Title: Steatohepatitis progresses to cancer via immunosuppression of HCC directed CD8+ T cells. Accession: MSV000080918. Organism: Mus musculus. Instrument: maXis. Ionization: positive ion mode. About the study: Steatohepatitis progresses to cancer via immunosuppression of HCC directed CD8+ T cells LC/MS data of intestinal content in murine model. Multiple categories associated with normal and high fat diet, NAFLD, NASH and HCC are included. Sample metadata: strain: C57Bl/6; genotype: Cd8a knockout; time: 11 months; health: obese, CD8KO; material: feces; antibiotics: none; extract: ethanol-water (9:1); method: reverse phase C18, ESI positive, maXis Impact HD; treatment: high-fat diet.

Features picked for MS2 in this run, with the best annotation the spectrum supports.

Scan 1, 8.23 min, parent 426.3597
ABUNDANT, >20% at m/z 85.0283 [C4H5O2+]	426.3598 [C25H48NO4+ precursor].
LOW ABUNDANCE, <5% at m/z 86.0317	95.0853 [C7H11+]	121.1014	144.1042	265.2556 [C18H33O+]	269.1779 [C15H25O4+]	367.2860 [C22H39O4+ loss of C3H9N]	368.2931.
Annotation: [M+H]+ of CAR 18:1, C25H47NO4; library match, given at the level the spectrum supports.

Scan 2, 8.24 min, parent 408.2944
ABUNDANT, >20% at m/z 81.0693 [C6H9+]	109.1021 [C8H13+]	121.1007 [C9H13+]	135.1199	136.0431 [C4H10NO2S+]	137.1350	149.1344 [C11H17+]	390.2739	408.2949 [C24H42NO2S+ precursor].
LESS ABUNDANT, 5-20% at m/z 95.0843.
Annotation: Likely formula C24H41NO2S ([M+H]+, ion C24H42NO2S+). Class: Prenol lipids. Estimated probability 0.92.
Candidates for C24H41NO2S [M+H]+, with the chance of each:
- COC(=O)C(N)CSCC=C(C)CCC=C(C)CCC=C(C)CCC=C(C)C 33%
- COC(=O)C(CS)NCC=C(C)CCC=C(C)CCC=C(C)CCC=C(C)C 5%
- COC(=O)C(N)CSC(C=C(C)CCC=C(C)C)CC=C(C)CCC=C(C)C 3%
- other 59%

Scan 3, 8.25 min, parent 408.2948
ABUNDANT, >20% at m/z 81.0695 [C6H9+]	95.0855 [C7H11+]	109.1025 [C8H13+]	121.1026 [C9H13+]	123.1173 [C9H15+]	135.1143	136.0437 [C4H10NO2S+]	149.1340 [C11H17+]	390.2771	408.2957 [C24H42NO2S+ precursor].
Annotation: Likely formula C24H41NO2S ([M+H]+, ion C24H42NO2S+). Estimated probability 0.91.
Candidates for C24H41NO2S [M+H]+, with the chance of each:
- COC(=O)C(N)CSCC=C(C)CCC=C(C)CCC=C(C)CCC=C(C)C 33%
- COC(=O)C(CS)NCC=C(C)CCC=C(C)CCC=C(C)CCC=C(C)C 5%
- COC(=O)C(N)CSC(C=C(C)CCC=C(C)C)CC=C(C)CCC=C(C)C 3%
- other 59%

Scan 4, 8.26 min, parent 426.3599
ABUNDANT, >20% at m/z 426.3592 [C25H48NO4+ precursor].
LESS ABUNDANT, 5-20% at m/z 85.0280 [C4H5O2+].
LOW ABUNDANCE, <5% at m/z 135.1194	144.1018 [C7H14NO2+]	265.2527 [C18H33O+]	367.2871 [C22H39O4+ loss of C3H9N].
Annotation: Composition C25H48NO4+; not identified further. Class: Fatty Acyls. Estimated probability 1.00.

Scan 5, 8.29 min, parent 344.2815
ABUNDANT, >20% at m/z 76.0385 [C2H6NO2+]	83.0836	326.2724 [C19H36NO3+ loss of H2O]	344.2800 [C19H38NO4+ precursor].
LESS ABUNDANT, 5-20% at m/z 109.0980	121.1016 [C9H13+]	135.1216	149.1364	327.2746	342.3049.
Annotation: Composition C19H38NO4+; not identified further. Estimated probability 0.99.

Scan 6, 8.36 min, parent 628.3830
ABUNDANT, >20% at m/z 122.0605	152.0712	188.0936	276.0683 [C15H7FN5+]	544.3381	545.3476	592.3512	610.3709 [C36H45FN7O+ loss of H2O]	628.3837 [C36H47FN7O2+ precursor].
LESS ABUNDANT, 5-20% at m/z 134.0615.
Annotation: Level 4: C36H46FN7O2 | [M+H]+.

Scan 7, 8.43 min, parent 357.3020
ABUNDANT, >20% at m/z 247.2433 [C18H31+]	265.2554 [C18H33O+ loss of C3H8O3]	266.2595	339.2925 [C21H39O3+ loss of H2O].
LESS ABUNDANT, 5-20% at m/z 109.1009 [C8H13+]	121.1020 [C9H13+]	135.1174 [C10H15+]	165.1659 [C12H21+]	283.2663 [C18H35O2+ loss of C3H6O2]	340.2947.
Annotation: Likely formula C21H40O4 ([M+H]+, ion C21H41O4+). Class: Glycerolipids. Estimated probability 0.97.

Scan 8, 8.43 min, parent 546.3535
ABUNDANT, >20% at m/z 487.2816 [C23H45NaO7P+ loss of C3H9N]	546.3535 [C26H54NNaO7P+ precursor].
LESS ABUNDANT, 5-20% at m/z 104.1069 [C5H14NO+]	146.9840 [C4H4O4P+]	341.3065 [C21H41O3+]	488.2850	543.3479.
LOW ABUNDANCE, <5% at m/z 86.0973 [C5H12N+]	342.3111	543.8491.
Annotation: C26H54NO7P, [M+Na]+: LPC 18:0 or an isomer (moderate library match).
